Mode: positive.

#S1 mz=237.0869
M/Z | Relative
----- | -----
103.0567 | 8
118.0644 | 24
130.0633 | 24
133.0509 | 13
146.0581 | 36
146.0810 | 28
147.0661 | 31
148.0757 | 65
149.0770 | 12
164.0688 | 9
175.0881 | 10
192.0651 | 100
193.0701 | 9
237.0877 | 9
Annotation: Likely formula C11H12N2O4 ([M+H]+, ion C11H13N2O4+). Estimated probability 0.90. Elutes at 100 s.
Peak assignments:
118.0644 C8H8N+
148.0757 C9H10NO+
192.0651 C10H10NO3+
237.0877 precursor

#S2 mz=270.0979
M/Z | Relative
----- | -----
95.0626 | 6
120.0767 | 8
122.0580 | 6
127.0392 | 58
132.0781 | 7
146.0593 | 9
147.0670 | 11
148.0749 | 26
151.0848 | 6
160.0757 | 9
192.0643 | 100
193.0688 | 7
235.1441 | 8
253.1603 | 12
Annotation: Tentative composition C12H16NO6+. Estimated probability 0.82. Elutes at 107 s.
Peak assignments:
127.0392 C6H7O3+
146.0593 C9H8NO+
148.0749 C9H10NO+
160.0757 C10H10NO+
192.0643 C10H10NO3+

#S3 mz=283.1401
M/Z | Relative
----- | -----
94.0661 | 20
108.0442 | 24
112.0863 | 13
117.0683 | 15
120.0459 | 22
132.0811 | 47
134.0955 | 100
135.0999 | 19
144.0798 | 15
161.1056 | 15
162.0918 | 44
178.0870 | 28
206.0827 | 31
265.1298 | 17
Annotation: Likely formula C12H18N4O4 ([M+H]+, ion C12H19N4O4+). Estimated probability 0.91. Elutes at 111 s.
Peak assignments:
94.0661 C6H8N+
108.0442 C6H6NO+
112.0863 C5H10N3+
132.0811 C9H10N+
134.0955 C9H12N+
144.0798 C10H10N+
162.0918 C10H12NO+
178.0870 C10H12NO2+
206.0827 C11H12NO3+
265.1298 C12H17N4O3+

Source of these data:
Organism or sample type: Solanum tuberosum
Mass spectrometer: maXis Impact
Run details: treatment: Fries; material: potato tuber; strain: All Blue; flesh color: Purple; method: C18 reversed-phase, positive polarity, maXis Impact
Title: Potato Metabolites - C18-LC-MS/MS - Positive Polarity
Keywords: Potato metabolites
